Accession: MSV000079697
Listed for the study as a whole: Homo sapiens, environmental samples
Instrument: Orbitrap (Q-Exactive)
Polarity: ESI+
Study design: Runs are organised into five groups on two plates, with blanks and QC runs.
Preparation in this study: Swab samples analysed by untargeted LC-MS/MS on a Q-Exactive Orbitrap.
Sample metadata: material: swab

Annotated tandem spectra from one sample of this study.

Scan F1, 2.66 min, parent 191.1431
strong (>30%): 133.1012 [C10H13+ (loss of C3H6O)]
medium (5-30%): 105.0702 [C8H9+ (loss of C5H10O)] 107.0858 [C8H11+ (loss of C5H8O)] 109.1014 [C8H13+ (loss of C5H6O)] 121.1013 [C9H13+ (loss of C4H6O)] 134.1045 137.0960 [C9H13O+ (loss of C4H6)] 149.1324 [C11H17+ (loss of C2H2O)] 161.0596 173.1324 [C13H17+ (loss of H2O)] 191.1428 [C13H19O+ precursor]
weak (<5%): 79.0548 81.0704 91.0546 93.0703 95.0859 107.0494 119.0856 131.0856 [C10H11+ (loss of C3H8O)] 133.0651 135.0804 [C9H11O+ (loss of C4H8)] 135.1167 138.0995 145.1012 147.1167 [C11H15+ (loss of C2H4O)] 149.0962 150.1358 174.1357
Best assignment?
Ion formula C13H19O+; adduct and structure open.

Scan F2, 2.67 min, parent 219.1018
strong (>30%): 174.0675 [C11H10O2+•] 189.0910 [C12H13O2+ (loss of CH2O)] 201.0910 [C13H13O2+ (loss of H2O)] 219.1015 [C13H15O3+ precursor]
medium (5-30%): 123.0806 129.0700 [C10H9+ (loss of C3H6O3)] 131.0856 [C10H11+ (loss of C3H4O3)] 137.0962 [C9H13O+ (loss of C4H2O2)] 141.0699 [C11H9+ (loss of C2H6O3)] 142.1227 143.0856 [C11H11+ (loss of C2H4O3)] 157.0648 [C11H9O+ (loss of C2H6O2)] 158.0726 159.0804 [C11H11O+ (loss of C2H4O2)] 161.0961 [C11H13O+ (loss of C2H2O2)] 169.0646 [C12H9O+ (loss of CH6O2)] 171.0803 [C12H11O+ (loss of CH4O2)] 175.0749 [C11H11O2+ (loss of C2H4O)] 177.0909 [C11H13O2+ (loss of C2H2O)] 186.0675 190.0943 191.1070 [C12H15O2+ (loss of CO)] 202.0950 203.1065
weak (<5%): 85.0290 [C4H5O2+ (loss of C9H10O)] 119.0858 [C9H11+ (loss of C4H4O3)] 133.1011 [C10H13+ (loss of C3H2O3)] 159.1166
What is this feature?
Ion formula C13H15O3+; adduct and structure open.

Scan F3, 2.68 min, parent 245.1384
strong (>30%): 97.1016 [C7H13+ (loss of C5H8O5)] 125.0962 189.1121 [C9H17O4+ (loss of C3H4O)] 227.1276 [C12H19O4+ (loss of H2O)] 245.1381 [C12H21O5+ precursor]
medium (5-30%): 76.0400 79.0549 [C6H7+ (loss of C6H14O5)] 81.0705 [C6H9+ (loss of C6H12O5)] 83.0861 [C6H11+ (loss of C6H10O5)] 93.0704 [C7H9+ (loss of C5H12O5)] 98.1049 107.0859 [C8H11+ (loss of C4H10O5)] 126.0995 135.0804 [C9H11O+ (loss of C3H10O4)] 143.1067 [C8H15O2+ (loss of C4H6O3)] 153.0910 [C9H13O2+ (loss of C3H8O3)] 171.1015 [C9H15O3+ (loss of C3H6O2)] 190.1154 198.1852 228.1311
weak (<5%): 109.1015 [C8H13+ (loss of C4H8O5)] 111.0806 130.1226 135.1167 153.1276 172.1051 199.1885 228.1591
Identity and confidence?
Ion formula C12H21O5+; adduct and structure open.

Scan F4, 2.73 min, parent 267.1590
strong (>30%): 209.1172 [C12H17O3+ (loss of C3H6O)] 267.1585 [C15H23O4+ precursor]
medium (5-30%): 93.0704 [C7H9+ (loss of C8H14O4)] 97.0652 [C6H9O+ (loss of C9H14O3)] 99.0445 [C5H7O2+ (loss of C10H16O2)] 101.0601 [C5H9O2+ (loss of C10H14O2)] 107.0859 [C8H11+ (loss of C7H12O4)] 111.0808 [C7H11O+ (loss of C8H12O3)] 121.1014 [C9H13+ (loss of C6H10O4)] 123.0806 125.0598 [C7H9O2+ (loss of C8H14O2)] 149.0961 [C10H13O+ (loss of C5H10O3)] 163.1117 [C11H15O+ (loss of C4H8O3)] 167.1066 [C10H15O2+ (loss of C5H8O2)] 189.1273 [C13H17O+ (loss of C2H6O3)] 191.1065 [C12H15O2+ (loss of C3H8O2)] 197.1172 [C11H17O3+ (loss of C4H6O)] 207.1379 [C13H19O2+ (loss of C2H4O2)] 210.1205 231.1377 [C15H19O2+ (loss of 2 H2O)] 249.1483 [C15H21O3+ (loss of H2O)] 250.1516
weak (<5%): 95.0860 [C7H11+ (loss of C8H12O4)] 127.0755 [C7H11O2+ (loss of C8H12O2)] 129.0547 [C6H9O3+ (loss of C9H14O)] 139.1117 [C9H15O+ (loss of C6H8O3)] 145.1011 [C11H13+ (loss of C4H10O4)] 251.1277 [C14H19O4+ (loss of CH4)]
What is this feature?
Ion formula C15H23O4+; adduct and structure open.

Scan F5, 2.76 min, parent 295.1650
strong (>30%): 139.0502 [C6H7N2O2+ (loss of C9H16O2)] 295.1653 [C15H23N2O4+ precursor]
medium (5-30%): 121.0399 [C6H5N2O+ (loss of C9H18O3)] 177.0660 [C9H9N2O2+ (loss of C6H14O2)] 277.1545 [C15H21N2O3+ (loss of H2O)]
weak (<5%): 79.0549 81.0705 [C6H9+] 83.0497 [C5H7O+] 89.0603 93.0704 [C7H9+] 95.0860 [C7H11+] 97.0652 [C6H9O+ (loss of C9H14N2O3)] 99.0445 [C5H7O2+ (loss of C10H16N2O2)] 102.0918 [C5H12NO+ (loss of C10H11NO3)] 107.0860 109.0651 [C7H9O+ (loss of C8H14N2O3)] 119.0858 [C9H11+ (loss of C6H12N2O4)] 121.1015 [C9H13+ (loss of C6H10N2O4)] 123.0807 123.1170 [C9H15+ (loss of C6H8N2O4)] 125.0599 135.0805 [C9H11O+ (loss of C6H12N2O3)] 137.0960 139.1117 [C9H15O+ (loss of C6H8N2O3)] 140.0539 185.1324 202.1076 [C9H16NO4+ (loss of C6H7N)] 278.1569
Annotation?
Likely formula C15H22N2O4 ([M+H]+, ion C15H23N2O4+).

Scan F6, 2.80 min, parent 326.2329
strong (>30%): 76.0399 [C2H6NO2+] 81.0705 [C6H9+] 93.0703 [C7H9+] 95.0860 [C7H11+] 107.0858 [C8H11+] 109.1015 [C8H13+] 121.0398 121.1013 [C9H13+] 123.1170 [C9H15+] 233.1897 [C16H25O+ (loss of C2H7NO3)] 251.2003 [C16H27O2+ (loss of C2H5NO2)]
medium (5-30%): 85.0653 [C5H9O+] 99.0445 [C5H7O2+] 109.0651 [C7H9O+] 119.0857 [C9H11+] 123.0806 125.0962 133.1012 [C10H13+ (loss of C8H19NO4)] 135.1168 [C10H15+ (loss of C8H17NO4)] 137.0598 [C8H9O2+ (loss of C10H23NO2)] 137.0961 [C9H13O+ (loss of C9H19NO3)] 145.1012 [C11H13+ (loss of C7H19NO4)] 163.1116 [C11H15O+ (loss of C7H17NO3)] 215.1795 [C16H23+ (loss of C2H9NO4)] 252.2038 280.2267 [C17H30NO2+ (loss of CH2O2)] 308.2227 [C18H30NO3+ (loss of H2O)] 309.1794
Identity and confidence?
Ion formula C18H32NO4+; adduct and structure open. Class: Carboxylic acids and derivatives.

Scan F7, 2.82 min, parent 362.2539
strong (>30%): 76.0399 [C2H6NO2+] 81.0704 [C6H9+] 95.0860 [C7H11+] 109.1015 [C8H13+] 233.1898 [C16H25O+ (loss of C2H11NO5)] 251.2003 [C16H27O2+ (loss of C2H9NO4)] 308.2216 [C18H30NO3+ (loss of 3 H2O)] 326.2322 [C18H32NO4+ (loss of 2 H2O)]
medium (5-30%): 79.0548 [C6H7+] 83.0861 [C6H11+] 93.0703 [C7H9+] 97.1016 [C7H13+] 107.0858 [C8H11+] 119.0856 [C9H11+] 121.1013 [C9H13+] 123.1169 [C9H15+] 133.1012 [C10H13+] 135.1168 [C10H15+] 145.1012 [C11H13+] 147.1169 [C11H15+] 149.1324 [C11H17+] 159.1168 [C12H15+] 215.1793 [C16H23+ (loss of C2H13NO6)] 252.2035 269.2112 [C16H29O3+ (loss of C2H7NO3)] 280.2268 [C17H30NO2+ (loss of CH6O4)] 309.2255 327.2357
What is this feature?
Likely formula C18H35NO6 ([M+H]+, ion C18H36NO6+). Class: Carboxylic acids and derivatives.
Possible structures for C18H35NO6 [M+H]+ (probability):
  16% O=C(O)CNC(=O)CCCCCCCC(O)C(O)CCCCCCO (in silico)
  84% something else

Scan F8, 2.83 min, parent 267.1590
strong (>30%): 209.1171 [C12H17O3+ (loss of C3H6O)] 249.1483 [C15H21O3+ (loss of H2O)] 267.1578 [C15H23O4+ precursor]
medium (5-30%): 81.0705 [C6H9+ (loss of C9H14O4)] 93.0703 [C7H9+ (loss of C8H14O4)] 95.0860 [C7H11+ (loss of C8H12O4)] 97.0652 [C6H9O+ (loss of C9H14O3)] 99.0444 [C5H7O2+ (loss of C10H16O2)] 101.0601 [C5H9O2+ (loss of C10H14O2)] 107.0858 [C8H11+ (loss of C7H12O4)] 109.0651 [C7H9O+ (loss of C8H14O3)] 111.0807 [C7H11O+ (loss of C8H12O3)] 121.1013 [C9H13+ (loss of C6H10O4)] 123.0806 125.0598 [C7H9O2+ (loss of C8H14O2)] 125.0962 141.0909 [C8H13O2+ (loss of C7H10O2)] 145.1011 [C11H13+ (loss of C4H10O4)] 149.0961 [C10H13O+ (loss of C5H10O3)] 163.1116 [C11H15O+ (loss of C4H8O3)] 167.1066 [C10H15O2+ (loss of C5H8O2)] 189.1273 [C13H17O+ (loss of C2H6O3)] 191.1065 [C12H15O2+ (loss of C3H8O2)] 207.1380 [C13H19O2+ (loss of C2H4O2)] 210.1204 231.1377 [C15H19O2+ (loss of 2 H2O)] 245.0695 250.1517
What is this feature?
Ion formula C15H23O4+; adduct and structure open.

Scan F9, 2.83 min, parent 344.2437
strong (>30%): 76.0400 [C2H6NO2+] 81.0705 [C6H9+] 95.0860 [C7H11+] 99.0456 101.0601 [C5H9O2+] 107.0859 [C8H11+] 109.1015 [C8H13+] 111.0444 [C6H7O2+] 121.1014 [C9H13+] 129.0564 137.0598 [C8H9O2+] 143.0703 [C7H11O3+] 163.0752 [C10H11O2+ (loss of C8H23NO3)] 177.0911 [C11H13O2+ (loss of C7H21NO3)] 181.0495 [C9H9O4+ (loss of C9H25NO)] 182.0529 233.1899 [C16H25O+ (loss of C2H9NO4)] 251.2004 [C16H27O2+ (loss of C2H7NO3)] 326.2322 [C18H32NO4+ (loss of H2O)]
medium (5-30%): 83.0498 [C5H7O+] 93.0714 97.0653 [C6H9O+] 125.0601 [C7H9O2+] 125.0978 135.1169 [C10H15+] 215.1793 [C16H23+ (loss of C2H11NO5)] 308.2220 [C18H30NO3+ (loss of 2 H2O)] 313.1063
Best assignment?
Likely formula C18H33NO5 ([M+H]+, ion C18H34NO5+).
Possible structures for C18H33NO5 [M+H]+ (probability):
  13% O=C(O)CNC(=O)CCCCCCCCC(=O)CCCCCCO (in silico)
  87% something else

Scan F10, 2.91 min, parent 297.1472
strong (>30%): 107.0495 [C7H7O+ (loss of C12H14O2)] 133.0648 [C9H9O+ (loss of C10H12O2)]
medium (5-30%): 99.0445 [C5H7O2+ (loss of C14H14O)] 105.0703 [C8H9+ (loss of C11H12O3)] 134.0681 177.0910 [C11H13O2+ (loss of C8H8O)] 191.1066 [C12H15O2+ (loss of C7H6O)] 211.0752 [C14H11O2+ (loss of C5H10O)] 237.0908 [C16H13O2+ (loss of C3H8O)] 279.1367
weak (<5%): 76.0399 81.0704 93.0703 95.0860 [C7H11+] 99.0809 [C6H11O+ (loss of C13H10O2)] 107.0858 108.0528 121.0399 121.1014 147.1167 187.1482 223.0753 [C15H11O2+ (loss of C4H10O)] 223.1690 238.0948 261.1269 278.1573 280.1400 297.1447
Best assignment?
Ion formula C19H21O3+; adduct and structure open.

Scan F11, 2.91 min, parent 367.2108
strong (>30%): 367.2094 [C18H32NaO6+ precursor]
medium (5-30%): 349.1991 [C18H30NaO5+ (loss of H2O)]
weak (<5%): 89.0601 [C4H9O2+] 93.0703 [C7H9+] 95.0496 [C6H7O+] 95.0869 97.0653 [C6H9O+] 99.0445 [C5H7O2+] 107.0858 [C8H11+] 109.0651 [C7H9O+] 111.0820 123.0807 125.0964 131.0703 [C6H11O3+] 135.0805 [C9H11O+] 137.0963 [C9H13O+] 149.0960 [C10H13O+] 153.0909 [C9H13O2+] 165.0909 [C10H13O2+] 167.1067 [C10H15O2+] 181.0498 [C9H9O4+ (loss of C9H23NaO2)] 183.1015 [C10H15O3+ (loss of C8H17NaO3)] 201.1119 [C10H17O4+ (loss of C8H15NaO2)] 251.1251 [C12H20NaO4+ (loss of C6H12O2)] 291.1572 [C15H24NaO4+ (loss of C3H8O2)] 309.1673 [C15H26NaO5+ (loss of C3H6O)] 331.1897 350.2016
What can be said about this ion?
Ion formula C18H32NaO6+; adduct and structure open. Another ion of the same compound would help confirm this.

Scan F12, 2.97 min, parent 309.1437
strong (>30%): 291.1337 [C15H19N2O4+ (loss of H2O)]
medium (5-30%): 93.0703 [C7H9+] 95.0860 [C7H11+] 99.0445 [C5H7O2+] 99.0809 [C6H11O+] 105.0338 [C7H5O+] 107.0859 [C8H11+] 109.0651 [C7H9O+] 119.0857 [C9H11+ (loss of C6H10N2O5)] 121.0399 [C6H5N2O+ (loss of C9H16O4)] 121.1014 [C9H13+ (loss of C6H8N2O5)] 123.0806 125.0962 133.1012 [C10H13+ (loss of C5H8N2O5)] 273.1230 [C15H17N2O3+ (loss of 2 H2O)] 292.1368
weak (<5%): 81.0705 [C6H9+] 85.0654 [C5H9O+] 105.0702 [C8H9+] 109.1015 [C8H13+] 127.0754 [C7H11O2+ (loss of C8H10N2O3)] 127.1134 135.0806 [C9H11O+ (loss of C6H10N2O4)] 145.1013 [C11H13+ (loss of C4H8N2O5)] 149.0961 [C10H13O+ (loss of C5H8N2O4)] 163.1117 171.1191 283.0260
Which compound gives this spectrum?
Likely formula C15H20N2O5 ([M+H]+, ion C15H21N2O5+).
